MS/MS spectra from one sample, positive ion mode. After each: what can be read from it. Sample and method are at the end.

{"spectrum": "F1", "parent_mz": 132.1017, "charge_state": "1+", "peakList": [[58.0650, 70, "C3H8N+ loss of C3H6O2"], [59.0734, 73], [60.0811, 34, "C3H10N+ loss of C3H4O2"], [61.0820, 1], [65.0380, 4, "C5H5+ loss of CH9NO2"], [73.0304, 25], [77.0393, 1], [78.0441, 7], [81.0310, 6], [91.8739, 8], [105.0642, 7], [107.0503, 7], [132.1014, 100, "precursor"]]}
Call: Ion formula C6H14NO2+; adduct and structure open. Estimated probability 1.00. Eluted at 5 s.
Possible structures for C6H13NO2 [M+H]+ (probability): Beta-alanine betaine, C[N+](C)(C)CCC(=O)[O-] 44%; none of these 56%

{"spectrum": "F2", "parent_mz": 138.0546, "charge_state": "1+", "peakList": [[51.0259, 4], [52.0164, 5, "C3H2N+ loss of C4H6O2"], [52.9458, 4], [53.0398, 4, "C4H5+ loss of C3H3NO2"], [55.9345, 9], [56.0496, 6, "C3H6N+ loss of C4H2O2"], [65.0380, 5, "C5H5+ loss of C2H3NO2"], [65.0988, 3], [66.0449, 4], [67.0552, 6, "C5H7+ loss of C2HNO2"], [68.9394, 3], [70.0636, 2], [72.9376, 3], [78.0342, 22, "C5H4N+ loss of C2H4O2"], [79.0369, 1], [80.0453, 4], [80.9929, 2], [81.0572, 8], [81.9365, 25], [82.0640, 3, "C5H8N+ loss of C2O2"], [91.9405, 1], [92.0487, 54, "C6H6N+ loss of CH2O2"], [94.0652, 38, "C6H8N+ loss of CO2"], [95.0740, 13], [96.0800, 11], [96.9265, 2], [97.0801, 5], [98.9352, 2], [108.0796, 5], [108.9583, 2], [120.0467, 5], [120.9509, 1], [136.0397, 1], [138.0552, 100, "precursor"]]}
Call: Ion formula C7H8NO2+; adduct and structure open. Estimated probability 1.00. Eluted at 6 s.

{"spectrum": "F3", "parent_mz": 132.1017, "charge_state": "1+", "peakList": [[52.0176, 6, "C3H2N+ loss of C3H12O2"], [53.0369, 12, "C4H5+ loss of C2H9NO2"], [54.9441, 7], [55.0151, 26], [58.0647, 100, "C3H8N+ loss of C3H6O2"], [59.0725, 52], [60.0793, 44, "C3H10N+ loss of C3H4O2"], [61.0806, 7], [63.0197, 5], [65.0382, 15, "C5H5+ loss of CH9NO2"], [73.0271, 62, "C3H5O2+ loss of C3H9N"], [74.0302, 6], [77.0385, 32], [78.0455, 28], [79.0395, 26], [79.0524, 38, "C6H7+ loss of 2 H2O + NH3"], [80.0489, 22, "C5H6N+ loss of CH8O2"], [86.9381, 14], [91.0508, 21], [93.0548, 5], [104.0512, 7], [105.0306, 18], [105.0538, 5], [105.0674, 10], [106.0392, 13], [106.0641, 8], [107.0471, 34], [107.0597, 38], [107.0850, 6], [108.0408, 13], [108.0723, 4], [109.0514, 15], [116.0472, 30], [117.0687, 5], [119.0333, 8], [132.1030, 74, "precursor"]]}
Call: Ion formula C6H14NO2+; adduct and structure open. Estimated probability 1.00. Eluted at 39 s.
Possible structures (probability): (2-hydroxy-3-oxopropyl)-trimethylazanium, C[N+](C)(C)CC(O)C=O as [M]+ 18%; Beta-alanine betaine, C[N+](C)(C)CCC(=O)[O-] as [M+H]+ 14%; none of these 68%

{"spectrum": "F4", "parent_mz": 164.0930, "charge_state": "1+", "peakList": [[56.9642, 1], [66.0218, 1], [67.0292, 1], [71.0598, 6, "C3H7N2+ loss of C4H3N3"], [72.0600, 1], [77.0385, 1], [79.0521, 1], [80.9667, 1], [83.0585, 1], [92.9881, 1], [93.0315, 2], [94.0397, 5, "C4H4N3+ loss of C3H6N2"], [95.0613, 2], [96.0570, 2], [108.0546, 1], [108.1057, 1], [108.9955, 3], [110.0705, 1], [119.0383, 3], [120.0437, 11], [121.0508, 11, "C5H5N4+ loss of C2H5N"], [123.0443, 1], [123.0701, 5], [123.0912, 1], [128.0527, 1], [134.0496, 1], [137.0840, 2], [137.1060, 2], [138.0873, 1], [147.0738, 1], [149.0699, 11], [162.0767, 7], [164.0928, 100, "precursor"]]}
Call: Level 3: C7H9N5 | [M+H]+ | 6-dimethylaminopurine or isomer | CN(C)c1ncnc2[nH]cnc12. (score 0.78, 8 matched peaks). Eluted at 53 s.

{"spectrum": "F5", "parent_mz": 127.0394, "charge_state": "1+", "peakList": [[52.0259, 1], [53.0381, 21, "C4H5+ loss of C2H2O3"], [54.0481, 1], [55.0173, 4, "C3H3O+ loss of C3H4O2"], [56.0209, 2], [56.0474, 4], [57.0674, 2], [67.0180, 1], [68.9986, 1], [69.0239, 1], [77.0377, 3], [80.0453, 1], [81.0324, 3, "C5H5O+ loss of CH2O2"], [83.0170, 1], [96.0098, 2], [101.0371, 2], [102.0309, 1], [102.0475, 1], [103.0530, 5], [109.0275, 13, "C6H5O2+ loss of H2O"], [110.0337, 2], [127.0388, 100, "precursor"]]}
Call: Ion formula C6H7O3+; adduct and structure open. Estimated probability 0.97. Eluted at 53 s.

{"spectrum": "F6", "parent_mz": 284.1381, "charge_state": "1+", "peakList": [[70.0610, 8], [103.0452, 2], [125.0652, 1], [126.0577, 2], [127.0780, 4], [130.0618, 100, "C4H8N3O2+ loss of C12H10"], [131.0617, 12], [132.0740, 9], [155.0765, 1], [157.0898, 2], [159.0848, 7], [170.0556, 14], [170.0938, 1], [171.0561, 3], [177.1401, 1], [188.0620, 2], [193.1202, 2], [226.0589, 2], [259.0932, 2], [267.0989, 3]]}
Call: cyclo(L-Trp-L-Pro), C16H17N3O2, [M+H]+, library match (level 2). SMILES O=C1NC(Cc2c[nH]c3ccccc23)C(=O)N2CCCC12. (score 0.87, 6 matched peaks). Eluted at 78 s.

{"spectrum": "F7", "parent_mz": 105.0704, "charge_state": "1+", "peakList": [[50.9868, 3], [51.0223, 40, "C4H3+ loss of C4H6"], [51.0596, 2], [52.0254, 2], [53.9382, 4], [77.0375, 100, "C6H5+ loss of C2H4"], [78.0434, 9], [79.0542, 29, "C6H7+ loss of C2H2"], [80.0596, 2], [81.0281, 3], [89.0387, 4, "C7H5+ loss of CH4"], [91.0497, 1], [103.0558, 20], [105.0691, 19, "precursor"]]}
Call: Ion formula C8H9+; adduct and structure open. Estimated probability 1.00. Eluted at 90 s.

{"spectrum": "F8", "parent_mz": 130.0653, "charge_state": "1+", "peakList": [[50.0132, 2], [51.0228, 75, "C4H3+ loss of C5H5N"], [52.0266, 3], [55.0370, 2], [58.0653, 20], [59.0723, 2], [61.0075, 3], [63.0230, 2], [75.0225, 3], [76.0320, 1], [77.0392, 100, "C6H5+ loss of C3H3N"], [77.1116, 1], [78.0397, 13], [101.0370, 2], [102.0464, 7], [103.0548, 9, "C8H7+ loss of HCN"], [104.0599, 6], [115.0554, 3], [128.0450, 3], [130.0632, 3, "precursor"]]}
Call: Ion formula C9H8N+; adduct and structure open. Estimated probability 1.00. Eluted at 107 s.

{"spectrum": "F9", "parent_mz": 616.4625, "charge_state": "1+", "peakList": [[57.0700, 15, "C4H9+"], [71.0861, 10, "C5H11+"], [73.0642, 28, "C4H9O+"], [85.1028, 44], [87.0421, 16], [89.0597, 100, "C4H9O2+"], [90.0602, 31], [99.1138, 9], [133.0850, 89, "C6H13O3+"], [134.0936, 21], [135.0962, 9], [141.1594, 7], [161.1170, 24, "C8H17O3+"], [175.1004, 17], [177.1096, 52], [178.1179, 6], [222.1375, 13], [229.2201, 28], [265.1635, 4, "C12H25O6+"], [266.1661, 14], [273.2336, 9], [274.2531, 8, "C19H32N+"], [309.2009, 6], [327.2075, 5], [328.1981, 9, "C13H30NO8+"], [423.3257, 6], [460.2842, 15], [552.6229, 6], [597.7772, 5], [599.4366, 43, "C30H63O11+ loss of NH3"], [600.4383, 23], [600.8245, 8], [601.4380, 12], [601.4962, 7], [602.5109, 5], [616.4577, 62, "precursor"]]}
Call: C30H66NO11+; most likely C30H62O11 as [M+NH4]+. No structure assigned. Estimated probability 0.91. Eluted at 139 s.
Possible structures for C30H62O11 [M+NH4]+ (probability): CCCCCCCCCCOCCOCCOCCOCCOCCOCCOCCOCCOCCOCCO 46%; none of these 54%

{"spectrum": "F10", "parent_mz": 484.3840, "charge_state": "1+", "peakList": [[57.0681, 2], [71.0844, 4, "C5H11+"], [73.0649, 2], [83.0806, 1], [85.1003, 5, "C6H13+"], [89.0589, 16, "C4H9O2+"], [91.0726, 2], [97.0997, 2], [99.1153, 2], [133.0876, 15], [135.1039, 1], [177.1107, 8, "C8H17O4+"], [178.1187, 1], [185.1940, 1], [186.1905, 1], [219.1179, 1], [221.1362, 2], [229.2166, 6, "C14H29O2+"], [230.2174, 1], [239.1447, 2], [265.1727, 1], [273.2403, 3], [309.1936, 1], [327.1991, 3, "C14H31O8+ loss of C10H23N"], [328.2074, 2], [329.2034, 1], [361.2910, 1], [378.2241, 1], [423.3326, 1], [424.3572, 1], [467.3580, 57, "C24H51O8+ loss of NH3"], [468.3610, 17], [469.3692, 6], [470.3736, 2], [470.4023, 1], [484.3853, 100, "precursor"]]}
Call: Ion formula C24H54NO8+; adduct and structure open. Class: Organooxygen compounds. Estimated probability 0.99. Eluted at 140 s.

{"spectrum": "F11", "parent_mz": 586.4520, "charge_state": "1+", "peakList": [[73.0620, 1], [85.0994, 3, "C6H13+"], [89.0603, 7, "C4H9O2+"], [117.0893, 1, "C6H13O2+"], [133.0847, 10, "C6H13O3+"], [134.0886, 1], [155.1798, 2, "C11H23+"], [177.1092, 2], [199.2012, 1], [221.1397, 1], [242.2919, 1], [243.2304, 2, "C15H31O2+"], [244.2363, 1], [287.2536, 1], [288.2674, 1, "C20H34N+"], [353.2110, 1], [371.2327, 1], [415.2462, 1], [569.4235, 9, "C29H61O10+ loss of NH3"], [570.4244, 4], [571.4341, 1], [572.4344, 1], [586.4520, 100, "precursor"]]}
Call: Ion formula C29H64NO10+; adduct and structure open. Estimated probability 0.95. Eluted at 146 s.

{"spectrum": "F12", "parent_mz": 630.4785, "charge_state": "1+", "peakList": [[57.0679, 12], [71.0838, 13, "C5H11+"], [73.0635, 13, "C4H9O+"], [85.0998, 4], [89.0592, 100, "C4H9O2+"], [91.0645, 12], [99.1194, 4], [117.0912, 13, "C6H13O2+"], [118.0930, 12], [131.0680, 19], [133.0853, 69, "C6H13O3+"], [155.1783, 16, "C11H23+"], [177.1102, 30, "C8H17O4+"], [179.1250, 4], [199.2023, 24], [221.1347, 6], [243.2273, 21], [265.1670, 4], [274.2440, 12], [287.2596, 12], [288.2638, 16], [309.1921, 8], [329.2006, 7], [349.2863, 4], [459.2883, 9], [460.2957, 5], [465.3669, 6], [569.4269, 4], [569.9823, 9], [570.4225, 5, "C28H60NO10+ loss of C3H8O"], [584.2752, 4], [613.4459, 54, "C31H65O11+ loss of NH3"], [614.4526, 11], [616.4937, 4], [616.6738, 5], [630.4725, 42, "precursor"]]}
Call: C31H68NO11+; most likely C31H64O11 as [M+NH4]+. No structure assigned. Estimated probability 0.90. Eluted at 146 s.
Possible structures for C31H64O11 [M+NH4]+ (probability): CCCCCCCCCCCOCCOCCOCCOCCOCCOCCOCCOCCOCCOCCO 48%; none of these 52%

{"spectrum": "F13", "parent_mz": 542.4255, "charge_state": "1+", "peakList": [[57.0696, 23, "C4H9+"], [59.0731, 6], [71.0847, 42, "C5H11+"], [73.0252, 7], [73.0645, 3, "C4H9O+"], [83.0840, 10, "C6H11+"], [85.1022, 10, "C6H13+"], [87.0473, 4], [88.0468, 4], [89.0589, 100, "C4H9O2+"], [90.0630, 14], [91.0665, 9], [99.1149, 4, "C7H15+"], [113.1297, 12], [117.0890, 10, "C6H13O2+"], [131.0716, 13], [133.0847, 66, "C6H13O3+"], [153.1626, 6], [155.1805, 9, "C11H23+"], [161.1150, 7], [177.1108, 31, "C8H17O4+"], [195.1226, 4, "C8H19O5+"], [199.2052, 14, "C13H27O+"], [221.1379, 5, "C10H21O5+"], [243.2305, 14, "C15H31O2+"], [244.2330, 9], [283.1727, 4, "C12H27O7+"], [287.2598, 11], [353.2250, 6], [371.2281, 22, "C16H35O9+ loss of C11H25N"], [437.3624, 5], [481.3629, 5], [482.3727, 4], [525.4023, 30, "C27H57O9+ loss of NH3"], [526.4157, 7], [527.3941, 4]]}
Call: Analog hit: Polidocanol | CCCCCCCCCCCCOCCOCCOCCOCCOCCOCCOCCOCCOCCO | [M+NH4]+ | delta -58.0419 | -C3H6O. (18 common, 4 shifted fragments) Formula C27H56O9, [M+NH4]+. The link is tentative. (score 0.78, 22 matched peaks). Eluted at 147 s.

{"spectrum": "F14", "parent_mz": 663.4531, "charge_state": "1+", "peakList": [[327.0653, 1], [354.3318, 2], [383.1360, 2, "C22H24O4P+"], [401.4896, 1], [407.8052, 1], [422.1174, 1], [439.2026, 1, "C26H32O4P+"], [439.2270, 2], [495.2649, 5, "C30H40O4P+ loss of C12H24"], [495.3405, 3], [496.2636, 1], [551.3242, 10, "C34H48O4P+ loss of C8H16"], [552.0820, 1], [552.3224, 2], [552.3490, 3], [601.8348, 1], [605.8696, 1], [607.3918, 17, "C38H56O4P+ loss of C4H8"], [608.3930, 11], [608.4600, 1], [609.4041, 2], [648.5736, 1], [659.8143, 1], [660.1518, 1], [663.4560, 100, "precursor"]]}
Call: [M+H]+ of C42H63O4P. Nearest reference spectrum Tris(2,4-di-tert-butylphenyl)phosphate, CC(C)(C)c1ccc(OP(=O)(Oc2ccc(C(C)(C)C)cc2C(C)(C)C)Oc2ccc(C(C)(C)C)cc2C(C)(C)C)c(C(C)(C)C)c1; the fit is partial, so an isomer is as likely. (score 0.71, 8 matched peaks). Eluted at 228 s.

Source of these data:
Sample origin: Antarctic bacteria
Mass spectrometer: Agilent QTOF
Sample metadata: medium: GYA; treatment: untreated control
Title: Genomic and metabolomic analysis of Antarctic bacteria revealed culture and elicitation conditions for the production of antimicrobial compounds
Keywords: Metabolome, Antarctic, Bacteria
Repository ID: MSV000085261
